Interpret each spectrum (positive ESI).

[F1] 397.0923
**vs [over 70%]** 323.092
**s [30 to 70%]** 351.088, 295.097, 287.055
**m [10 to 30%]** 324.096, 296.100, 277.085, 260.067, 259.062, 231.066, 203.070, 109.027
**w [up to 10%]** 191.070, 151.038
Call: C21H17O8+; most likely C21H16O8 as [M+H]+. No structure assigned. (p = 0.91). RT = 3.4 min.
Structure candidates for C21H16O8 [M+H]+, most likely first: CC1=CC(=O)C2(O)C(=O)C3=C(O)C(=O)C4=C(Oc5cc(C)cc(O)c5O4)C3(C)C12: 26% | CC1=CC(=O)C2(O)C(=O)C3=C(O)C(=O)C4=C(Oc5c(O)cc(C)cc5O4)C3(C)C12: 17% | not listed: 57%

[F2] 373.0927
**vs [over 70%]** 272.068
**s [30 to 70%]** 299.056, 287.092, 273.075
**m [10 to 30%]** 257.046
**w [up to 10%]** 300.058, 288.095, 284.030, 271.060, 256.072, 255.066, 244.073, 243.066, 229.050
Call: C19H17O8+; most likely C19H16O8 as [M+H]+. No structure assigned. (p = 0.96). RT = 3.7 min.
Structure candidates for C19H18O9 [M+H-H2O]+, most likely first: COC(=O)c1cc(O)cc(OC)c1Oc1cc(C)cc(OC(C)=O)c1C(=O)O: 18% | not listed: 82%

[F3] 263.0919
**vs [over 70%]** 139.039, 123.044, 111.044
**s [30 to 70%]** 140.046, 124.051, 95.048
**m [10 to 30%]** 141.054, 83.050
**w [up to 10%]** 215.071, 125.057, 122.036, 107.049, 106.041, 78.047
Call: C14H15O5+; most likely C14H14O5 as [M+H]+. No structure assigned. Class: Benzene and substituted derivatives. (p = 1.00). RT = 3.5 min

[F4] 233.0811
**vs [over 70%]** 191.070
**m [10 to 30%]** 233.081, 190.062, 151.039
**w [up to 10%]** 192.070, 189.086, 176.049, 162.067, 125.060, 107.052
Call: C13H13O4+; most likely C13H12O4 as [M+H]+. No structure assigned. Class: Benzopyrans. (p = 0.99). RT = 3.1 min.
Structure candidates for C13H12O4 [M+H]+, most likely first: Aloesone, CC(=O)Cc1cc(=O)c2c(C)cc(O)cc2o1: 22% | 2-acetonyl-5-hydroxy-7-methyl chromone, CC(=O)Cc1cc(=O)c2c(O)cc(C)cc2o1: 6% | not listed: 72%

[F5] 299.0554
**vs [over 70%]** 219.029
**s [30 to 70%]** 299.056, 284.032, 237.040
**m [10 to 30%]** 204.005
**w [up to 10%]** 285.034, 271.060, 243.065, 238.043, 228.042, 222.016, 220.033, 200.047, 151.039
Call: Ion formula probably C16H11O6+. (p = 0.77). RT = 3.8 min

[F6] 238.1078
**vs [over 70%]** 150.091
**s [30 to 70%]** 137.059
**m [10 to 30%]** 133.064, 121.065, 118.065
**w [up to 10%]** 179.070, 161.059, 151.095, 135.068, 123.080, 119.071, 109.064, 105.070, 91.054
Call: C12H16NO4+; most likely C12H15NO4 as [M+H]+. No structure assigned. Class: Carboxylic acids and derivatives. (p = 1.00). RT = 2.8 min.
Structure candidates for C12H15NO4 [M+H]+, most likely first: N-Acetyl-O-methyltyrosine, COc1ccc(CC(NC(C)=O)C(=O)O)cc1: 30% | not listed: 70%

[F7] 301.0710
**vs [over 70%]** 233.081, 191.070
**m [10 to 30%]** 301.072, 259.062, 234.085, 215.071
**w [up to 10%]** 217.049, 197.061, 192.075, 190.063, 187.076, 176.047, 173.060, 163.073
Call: Composition C16H13O6+; not identified further. (p = 1.00). RT = 3.2 min

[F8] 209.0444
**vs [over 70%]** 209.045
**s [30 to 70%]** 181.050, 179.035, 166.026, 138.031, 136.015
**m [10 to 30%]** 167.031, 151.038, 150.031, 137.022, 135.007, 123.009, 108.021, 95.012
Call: Composition C10H9O5+; not identified further. (p = 1.00). RT = 3.2 min.
Structure candidates, most likely first: 5,6-dimethoxy-1-benzofuran-4,7-dione, COC1=C(OC)C(=O)c2occc2C1=O as [M+H]+: 10% | COC(=O)c1cc(O)cc(OC)c1C(=O)O as [M+H-H2O]+ (in silico): 9% | 4,6-dimethoxy-1-benzofuran-2,3-dione, COc1cc(OC)c2c(c1)OC(=O)C2=O as [M+H]+: 6% | not listed: 75%

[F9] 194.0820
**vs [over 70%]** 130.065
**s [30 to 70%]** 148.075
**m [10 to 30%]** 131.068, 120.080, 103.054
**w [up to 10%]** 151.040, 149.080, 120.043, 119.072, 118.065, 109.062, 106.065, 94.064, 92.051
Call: C10H12NO3+; most likely C10H11NO3 as [M+H]+. No structure assigned. (p = 0.95). RT = 3.0 min.
Structure candidates for C10H11NO3 [M+H]+, most likely first: 4-(2-aminophenyl)-4-oxobutanoic acid, Nc1ccccc1C(=O)CCC(=O)O: 46% | not listed: 54%

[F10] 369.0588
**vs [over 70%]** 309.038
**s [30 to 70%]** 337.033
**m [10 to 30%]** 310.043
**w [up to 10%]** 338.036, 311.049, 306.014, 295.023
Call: C17H14NaO8+; most likely C17H14O8 as [M+Na]+. No structure assigned. (p = 0.98). RT = 3.6 min.
Structure candidates for C17H14O8 [M+Na]+, most likely first: COC(=O)c1cc(O)c2c(c1OC(C)=O)C(=O)C1=C(CC(C)O1)C2=O: 9% | COC(=O)C1(c2c(OC)oc3cccc(O)c3c2=O)OC=C(C)C1=O: 7% | Brocaenol B, COC(=O)C12Oc3cccc(O)c3C(=O)C1=C(OC)OC=C(C)C2=O: 5% | not listed: 79%

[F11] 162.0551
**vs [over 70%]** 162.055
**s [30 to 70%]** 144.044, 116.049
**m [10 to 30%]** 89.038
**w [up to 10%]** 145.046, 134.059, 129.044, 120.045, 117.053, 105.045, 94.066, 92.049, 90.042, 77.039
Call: C9H8NO2+; most likely C9H7NO2 as [M+H]+. No structure assigned. Class: Quinolines and derivatives. (p = 1.00). RT = 2.8 min

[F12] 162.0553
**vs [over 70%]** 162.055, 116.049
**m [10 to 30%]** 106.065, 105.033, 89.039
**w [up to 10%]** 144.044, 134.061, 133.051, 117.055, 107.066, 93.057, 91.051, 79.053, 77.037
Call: C9H8NO2+; most likely C9H7NO2 as [M+H]+. No structure assigned. (p = 0.93). RT = 1.2 min

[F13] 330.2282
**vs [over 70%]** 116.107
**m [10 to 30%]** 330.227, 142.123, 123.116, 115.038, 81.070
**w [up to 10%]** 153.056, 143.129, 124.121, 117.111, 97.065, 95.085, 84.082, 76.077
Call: C17H32NO5+; most likely C17H31NO5 as [M+H]+. No structure assigned. Class: Fatty Acyls. (p = 0.95). RT = 2.6 min.
Structure candidates for C17H31NO5 [M+H]+, most likely first: COCCN1C(C)(C)CC(OC(=O)CCCC(=O)O)CC1(C)C (in silico): 9% | COCCN1C(C)(C)CC(OC(=O)CCC(=O)OC)CC1(C)C (in silico): 6% | not listed: 85%

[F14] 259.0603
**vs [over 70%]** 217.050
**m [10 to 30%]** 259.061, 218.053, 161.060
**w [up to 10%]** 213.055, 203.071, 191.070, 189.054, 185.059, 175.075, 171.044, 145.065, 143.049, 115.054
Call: Composition C14H11O5+; not identified further. (p = 1.00). RT = 3.5 min

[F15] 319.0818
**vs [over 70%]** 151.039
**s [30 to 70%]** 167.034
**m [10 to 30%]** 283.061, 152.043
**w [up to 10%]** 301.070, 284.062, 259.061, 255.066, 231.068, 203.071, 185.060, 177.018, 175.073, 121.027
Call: C16H15O7+; most likely C16H14O7 as [M+H]+. No structure assigned. (p = 1.00). RT = 2.9 min.
Structure candidates for C16H14O7 [M+H]+, most likely first: Octoketide 4b, Cc1cc(O)cc2c1C(=O)CC(O)(Cc1cc(=O)cc(O)o1)O2: 29% | Cc1cc(O)cc(O)c1C(=O)Cc1cc(O)cc(O)c1C(=O)O (in silico): 7% | not listed: 64%

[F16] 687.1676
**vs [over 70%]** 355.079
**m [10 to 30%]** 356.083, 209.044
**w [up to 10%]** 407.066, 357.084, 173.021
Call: Composition C34H32NaO14+; not identified further. Class: Benzene and substituted derivatives. (p = 0.98). RT = 3.8 min

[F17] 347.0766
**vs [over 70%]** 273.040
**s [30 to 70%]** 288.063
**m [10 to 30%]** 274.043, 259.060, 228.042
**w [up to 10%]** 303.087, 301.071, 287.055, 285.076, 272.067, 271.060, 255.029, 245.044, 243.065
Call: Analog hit: Trypacidin | COC(=O)C1=CC(=O)C=C(OC)C12Oc1cc(C)cc(OC)c1C2=O | [M+H]+ | delta +1.9793 | +O -CH2. Formula C17H14O8, [M+H]+. The link is tentative. RT = 3.6 min

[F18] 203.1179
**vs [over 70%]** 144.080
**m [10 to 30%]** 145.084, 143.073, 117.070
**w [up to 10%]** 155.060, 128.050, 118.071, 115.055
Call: [M+H]+ of N-Acetyltryptamine (C12H14N2O); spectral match. CC(=O)NCCc1c[nH]c2ccccc12. (Indoles and derivatives). RT = 3.1 min

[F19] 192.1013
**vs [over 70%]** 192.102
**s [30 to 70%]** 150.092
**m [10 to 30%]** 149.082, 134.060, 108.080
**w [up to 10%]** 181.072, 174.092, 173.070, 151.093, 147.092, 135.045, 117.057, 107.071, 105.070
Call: Composition C11H14NO2+; not identified further. Class: Pyridines and derivatives. (p = 1.00). RT = 2.4 min

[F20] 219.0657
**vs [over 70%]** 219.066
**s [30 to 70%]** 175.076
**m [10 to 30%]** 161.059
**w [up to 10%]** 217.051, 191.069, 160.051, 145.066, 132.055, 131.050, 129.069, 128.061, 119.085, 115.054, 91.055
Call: C12H11O4+; most likely C12H10O4 as [M+H]+. No structure assigned. (p = 0.93). RT = 3.4 min

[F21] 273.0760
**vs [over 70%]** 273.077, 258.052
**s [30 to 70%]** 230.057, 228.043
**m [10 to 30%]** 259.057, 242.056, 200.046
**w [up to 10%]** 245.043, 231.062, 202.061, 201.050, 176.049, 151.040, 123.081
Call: Composition C15H13O5+; not identified further. Class: Benzopyrans. Possibly formed in the source. (p = 1.00). RT = 3.6 min

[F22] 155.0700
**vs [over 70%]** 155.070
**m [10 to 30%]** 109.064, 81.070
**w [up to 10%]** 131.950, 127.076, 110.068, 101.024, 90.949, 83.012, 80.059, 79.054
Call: C8H11O3+; most likely C8H10O3 as [M+H]+. No structure assigned. Class: Pyrans. (p = 0.97). RT = 2.6 min.
Structure candidates for C8H10O3 [M+H]+, most likely first: 4-hydroxy-3,5,6-trimethyl-2H-pyran-2-one, Cc1oc(=O)c(C)c(O)c1C: 30% | 3-hydroxy-2,5,6-trimethylpyran-4-one, Cc1oc(C)c(O)c(=O)c1C: 6% | Marilactone, CCc1cc(O)c(C)c(=O)o1: 4% | not listed: 60%

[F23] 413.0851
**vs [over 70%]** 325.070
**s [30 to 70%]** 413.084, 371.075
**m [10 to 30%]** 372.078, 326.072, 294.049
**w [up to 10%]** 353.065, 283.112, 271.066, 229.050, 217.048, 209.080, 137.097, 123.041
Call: C19H18NaO9+; most likely C19H18O9 as [M+Na]+. No structure assigned. (p = 0.97). RT = 3.7 min.
Structure candidates for C19H18O9 [M+Na]+, most likely first: COC(=O)c1cc(O)cc(OC)c1Oc1cc(C)cc(OC(C)=O)c1C(=O)O: 11% | COC(=O)c1cc(OC)cc(O)c1Oc1cc(C)cc(OC(C)=O)c1C(=O)O (in silico): 4% | not listed: 85%

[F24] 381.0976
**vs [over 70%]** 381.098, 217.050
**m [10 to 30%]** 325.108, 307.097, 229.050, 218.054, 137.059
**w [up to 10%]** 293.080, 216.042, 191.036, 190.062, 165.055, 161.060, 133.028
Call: C21H17O7+; most likely C21H16O7 as [M+H]+. No structure assigned. (p = 0.98). RT = 3.7 min

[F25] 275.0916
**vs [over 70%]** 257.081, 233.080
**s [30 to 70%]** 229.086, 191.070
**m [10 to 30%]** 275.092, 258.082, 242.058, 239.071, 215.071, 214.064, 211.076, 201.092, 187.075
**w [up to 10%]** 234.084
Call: C15H15O5+; most likely C15H14O5 as [M+H]+. No structure assigned. (p = 0.96). RT = 3.5 min.
Structure candidates for C15H14O5 [M+H]+, most likely first: atrochrysone, CC1(O)CC(=O)c2c(cc3cc(O)cc(O)c3c2O)C1: 8% | 3,6,9-trihydroxy-3,7-dimethyl-2H-benzo[f]chromen-1-one, Cc1cc(O)cc2c3c(cc(O)c12)OC(C)(O)CC3=O: 7% | not listed: 85%

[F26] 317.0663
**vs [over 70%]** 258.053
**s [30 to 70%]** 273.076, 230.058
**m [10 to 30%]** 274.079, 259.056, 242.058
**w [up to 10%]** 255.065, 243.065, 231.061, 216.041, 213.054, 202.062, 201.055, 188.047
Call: Composition C16H13O7+; not identified further. (p = 1.00). RT = 3.2 min

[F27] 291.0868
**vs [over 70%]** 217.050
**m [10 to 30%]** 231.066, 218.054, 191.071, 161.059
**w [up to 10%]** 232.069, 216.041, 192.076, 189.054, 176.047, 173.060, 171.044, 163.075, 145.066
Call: C15H15O6+; most likely C15H14O6 as [M+H]+. No structure assigned. (p = 0.99). RT = 3.7 min.
Structure candidates for C15H14O6 [M+H]+, most likely first: COC(=O)CC(=O)c1c(C)cc2cc(O)cc(O)c2c1O: 12% | not listed: 88%

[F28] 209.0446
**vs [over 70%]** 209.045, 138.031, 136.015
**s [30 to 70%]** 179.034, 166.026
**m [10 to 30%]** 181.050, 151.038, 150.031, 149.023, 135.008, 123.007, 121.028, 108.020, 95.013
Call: Composition C10H9O5+; not identified further. (p = 1.00). RT = 3.8 min

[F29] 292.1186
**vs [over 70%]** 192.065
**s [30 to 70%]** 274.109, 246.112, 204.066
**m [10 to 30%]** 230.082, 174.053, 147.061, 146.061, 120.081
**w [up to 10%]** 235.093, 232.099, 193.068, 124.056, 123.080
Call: C15H18NO5+; most likely C15H17NO5 as [M+H]+. No structure assigned. (p = 0.94). RT = 3.4 min

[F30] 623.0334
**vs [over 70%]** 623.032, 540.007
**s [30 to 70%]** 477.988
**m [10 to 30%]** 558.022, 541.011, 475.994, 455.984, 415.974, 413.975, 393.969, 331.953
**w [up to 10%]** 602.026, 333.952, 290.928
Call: Unassigned. RT = 1.2 min

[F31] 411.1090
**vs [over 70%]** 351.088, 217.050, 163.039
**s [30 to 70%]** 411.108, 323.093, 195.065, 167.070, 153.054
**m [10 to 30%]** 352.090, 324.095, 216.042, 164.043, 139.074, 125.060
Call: Composition C22H19O8+; not identified further. (p = 0.98). RT = 3.8 min

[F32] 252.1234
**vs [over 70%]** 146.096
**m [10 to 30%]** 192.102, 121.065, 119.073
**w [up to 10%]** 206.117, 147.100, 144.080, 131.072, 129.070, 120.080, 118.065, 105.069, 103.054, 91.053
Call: C13H18NO4+; most likely C13H17NO4 as [M+H]+. No structure assigned. Class: Carboxylic acids and derivatives. (p = 1.00). RT = 2.5 min.
Structure candidates for C13H17NO4 [M+H]+, most likely first: 1-methyl hydrogen 3-phenyl-2(s),2'(s)-iminodipropionate, COC(=O)C(Cc1ccccc1)NC(C)C(=O)O: 24% | not listed: 76%

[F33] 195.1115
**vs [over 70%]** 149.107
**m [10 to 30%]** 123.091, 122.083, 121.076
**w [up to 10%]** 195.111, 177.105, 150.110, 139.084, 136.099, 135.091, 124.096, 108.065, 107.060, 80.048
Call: C10H15N2O2+; most likely C10H14N2O2 as [M+H]+. No structure assigned. (p = 0.91). RT = 2.6 min

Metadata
Organism or sample type: Pseudogymnoascus pannorum
Acquired on: impact HD
Preparation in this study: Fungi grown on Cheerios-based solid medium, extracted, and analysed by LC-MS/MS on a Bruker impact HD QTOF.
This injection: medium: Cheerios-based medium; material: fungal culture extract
Study: Metabolomic fungi samples grown on a Cheerios-based medium UPDATED
MassIVE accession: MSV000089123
